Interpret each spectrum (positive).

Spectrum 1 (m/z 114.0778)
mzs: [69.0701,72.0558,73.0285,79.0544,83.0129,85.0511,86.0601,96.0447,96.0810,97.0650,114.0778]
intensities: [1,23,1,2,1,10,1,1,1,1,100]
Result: Likely formula C3H7N5 ([M+H]+, ion C3H8N5+). Retention 270 s.
Candidates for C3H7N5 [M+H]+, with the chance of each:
1,4-dihydro-1,3,5-triazine-2,6-diamine, NC1=NCN=C(N)N1 (25%)
not listed (75%)

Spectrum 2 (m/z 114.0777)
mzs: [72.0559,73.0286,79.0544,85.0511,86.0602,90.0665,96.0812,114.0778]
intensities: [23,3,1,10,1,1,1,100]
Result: Likely formula C3H7N5 ([M+H]+, ion C3H8N5+). Retention 263 s.
Candidates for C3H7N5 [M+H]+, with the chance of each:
1,4-dihydro-1,3,5-triazine-2,6-diamine, NC1=NCN=C(N)N1 (25%)
not listed (75%)

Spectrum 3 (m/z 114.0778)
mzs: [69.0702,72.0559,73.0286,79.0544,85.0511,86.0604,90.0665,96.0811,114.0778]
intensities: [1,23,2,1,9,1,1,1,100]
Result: Likely formula C3H7N5 ([M+H]+, ion C3H8N5+). Retention 267 s.
Candidates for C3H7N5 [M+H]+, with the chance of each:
1,4-dihydro-1,3,5-triazine-2,6-diamine, NC1=NCN=C(N)N1 (25%)
not listed (75%)

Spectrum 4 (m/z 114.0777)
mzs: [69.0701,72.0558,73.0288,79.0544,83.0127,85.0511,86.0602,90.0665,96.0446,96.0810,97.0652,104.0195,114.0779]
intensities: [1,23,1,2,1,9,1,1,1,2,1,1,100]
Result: Likely formula C3H7N5 ([M+H]+, ion C3H8N5+). Retention 274 s.
Candidates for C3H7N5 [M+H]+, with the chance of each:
1,4-dihydro-1,3,5-triazine-2,6-diamine, NC1=NCN=C(N)N1 (13%)
not listed (87%)

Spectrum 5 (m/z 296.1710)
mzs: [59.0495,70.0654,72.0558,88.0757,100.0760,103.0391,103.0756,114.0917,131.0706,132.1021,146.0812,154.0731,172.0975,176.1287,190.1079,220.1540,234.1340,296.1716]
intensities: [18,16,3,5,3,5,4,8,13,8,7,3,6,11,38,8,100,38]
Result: Likely formula C12H25NO7 ([M+H]+, ion C12H26NO7+). Likely class: Carboxylic acids and derivatives. Retention 264 s.
Candidates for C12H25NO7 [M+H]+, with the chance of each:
O=C(O)COCCN(CCOCCO)CCOCCO (in silico) (17%)
not listed (83%)
Peak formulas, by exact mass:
59.0495 C3H7O+
70.0654 C4H8N+
88.0757 C4H10NO+
103.0391 C4H7O3+ loss of C8H19NO4
103.0756 C5H11O2+ loss of C7H15NO5
114.0917 C6H12NO+ loss of C6H14O6
131.0706 C6H11O3+ loss of C6H15NO4
132.1021 C6H14NO2+ loss of C6H12O5
146.0812 C6H12NO3+ loss of C6H14O4
176.1287 C8H18NO3+ loss of C4H8O4
190.1079 C8H16NO4+ loss of C4H10O3
220.1540 C10H22NO4+ loss of C2H4O3
234.1340 C10H20NO5+ loss of C2H6O2
296.1716 precursor

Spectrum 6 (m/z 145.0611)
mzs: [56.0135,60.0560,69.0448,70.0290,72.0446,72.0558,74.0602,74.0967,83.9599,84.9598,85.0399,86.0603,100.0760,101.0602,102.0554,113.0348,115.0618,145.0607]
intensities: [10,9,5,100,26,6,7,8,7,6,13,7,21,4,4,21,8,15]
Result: Likely formula C5H8N2O3 ([M+H]+, ion C5H9N2O3+). Retention 274 s.
Peak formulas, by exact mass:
56.0135 C2H2NO+ loss of C3H7NO2
69.0448 C3H5N2+ loss of C2H4O3
70.0290 C3H4NO+ loss of C2H5NO2
72.0446 C3H6NO+ loss of C2H3NO2
74.0602 C3H8NO+ loss of C2HNO2
85.0399 C3H5N2O+ loss of C2H4O2
86.0603 C4H8NO+ loss of CHNO2
102.0554 C4H8NO2+ loss of HNCO
113.0348 C4H5N2O2+ loss of CH4O
145.0607 precursor

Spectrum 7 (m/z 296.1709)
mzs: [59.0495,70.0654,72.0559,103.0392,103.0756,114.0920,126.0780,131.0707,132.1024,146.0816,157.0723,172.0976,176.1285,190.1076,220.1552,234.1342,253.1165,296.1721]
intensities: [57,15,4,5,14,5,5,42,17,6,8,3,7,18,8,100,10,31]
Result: Likely formula C12H25NO7 ([M+H]+, ion C12H26NO7+). Likely class: Carboxylic acids and derivatives. Retention 268 s.
Candidates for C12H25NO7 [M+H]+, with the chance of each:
O=C(O)COCCN(CCOCCO)CCOCCO (in silico) (17%)
not listed (83%)
Peak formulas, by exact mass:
59.0495 C3H7O+
70.0654 C4H8N+
103.0392 C4H7O3+ loss of C8H19NO4
103.0756 C5H11O2+ loss of C7H15NO5
114.0920 C6H12NO+ loss of C6H14O6
131.0707 C6H11O3+ loss of C6H15NO4
132.1024 C6H14NO2+ loss of C6H12O5
146.0816 C6H12NO3+ loss of C6H14O4
176.1285 C8H18NO3+ loss of C4H8O4
190.1076 C8H16NO4+ loss of C4H10O3
220.1552 C10H22NO4+ loss of C2H4O3
234.1342 C10H20NO5+ loss of C2H6O2
296.1721 precursor

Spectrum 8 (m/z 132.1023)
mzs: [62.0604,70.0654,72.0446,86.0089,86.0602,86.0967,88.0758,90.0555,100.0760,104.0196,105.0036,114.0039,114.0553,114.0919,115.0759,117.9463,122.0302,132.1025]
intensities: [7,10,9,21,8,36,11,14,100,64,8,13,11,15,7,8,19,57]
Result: Likely formula C6H13NO2 ([M+H]+, ion C6H14NO2+). Retention 271 s.
Peak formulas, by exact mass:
62.0604 C2H8NO+ loss of C4H6O
70.0654 C4H8N+ loss of C2H6O2
72.0446 C3H6NO+ loss of C3H8O
86.0602 C4H8NO+ loss of C2H6O
86.0967 C5H12N+ loss of CH2O2
88.0758 C4H10NO+ loss of C2H4O
90.0555 C3H8NO2+ loss of C3H6
100.0760 C5H10NO+ loss of CH4O
114.0919 C6H12NO+ loss of H2O
115.0759 C6H11O2+ loss of NH3
132.1025 precursor

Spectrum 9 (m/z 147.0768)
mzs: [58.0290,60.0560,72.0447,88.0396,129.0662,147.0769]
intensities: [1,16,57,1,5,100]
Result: Likely formula C5H10N2O3 ([M+H]+, ion C5H11N2O3+). Retention 253 s.
Candidates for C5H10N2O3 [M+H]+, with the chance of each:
4,5-Dihydroxy-1,3-dimethylimidazolidin-2-one, CN1C(=O)N(C)C(O)C1O (41%)
not listed (59%)
Peak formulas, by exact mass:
72.0447 C3H6NO+ loss of C2H5NO2
129.0662 C5H9N2O2+ loss of H2O
147.0769 precursor

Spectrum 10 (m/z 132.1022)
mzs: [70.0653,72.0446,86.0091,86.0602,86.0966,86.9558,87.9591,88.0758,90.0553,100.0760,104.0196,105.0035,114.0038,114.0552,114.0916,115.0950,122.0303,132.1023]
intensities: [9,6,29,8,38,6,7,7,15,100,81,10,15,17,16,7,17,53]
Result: Likely formula C6H13NO2 ([M+H]+, ion C6H14NO2+). Retention 266 s.
Peak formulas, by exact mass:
70.0653 C4H8N+ loss of C2H6O2
72.0446 C3H6NO+ loss of C3H8O
86.0602 C4H8NO+ loss of C2H6O
86.0966 C5H12N+ loss of CH2O2
88.0758 C4H10NO+ loss of C2H4O
90.0553 C3H8NO2+ loss of C3H6
100.0760 C5H10NO+ loss of CH4O
114.0916 C6H12NO+ loss of H2O
132.1023 precursor

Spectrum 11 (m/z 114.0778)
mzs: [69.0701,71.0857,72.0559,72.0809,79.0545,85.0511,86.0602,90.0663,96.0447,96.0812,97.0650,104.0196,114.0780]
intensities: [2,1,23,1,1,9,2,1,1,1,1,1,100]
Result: Likely formula C3H7N5 ([M+H]+, ion C3H8N5+). Retention 251 s.
Candidates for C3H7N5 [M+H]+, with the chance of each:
1,4-dihydro-1,3,5-triazine-2,6-diamine, NC1=NCN=C(N)N1 (25%)
not listed (75%)

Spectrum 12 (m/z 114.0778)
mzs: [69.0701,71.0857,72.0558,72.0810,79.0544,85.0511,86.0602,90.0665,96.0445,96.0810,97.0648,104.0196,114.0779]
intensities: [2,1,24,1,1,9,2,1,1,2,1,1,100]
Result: Likely formula C3H7N5 ([M+H]+, ion C3H8N5+). Retention 247 s.
Candidates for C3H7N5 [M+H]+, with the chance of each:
1,4-dihydro-1,3,5-triazine-2,6-diamine, NC1=NCN=C(N)N1 (25%)
not listed (75%)

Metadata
Instrument: Q Exactive
Study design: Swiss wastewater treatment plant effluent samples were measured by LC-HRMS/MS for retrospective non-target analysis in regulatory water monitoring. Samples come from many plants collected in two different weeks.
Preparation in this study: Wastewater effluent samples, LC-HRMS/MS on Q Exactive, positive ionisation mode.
This injection: material: wastewater effluent; method: positive mode LC-MS/MS Q Exactive
Study: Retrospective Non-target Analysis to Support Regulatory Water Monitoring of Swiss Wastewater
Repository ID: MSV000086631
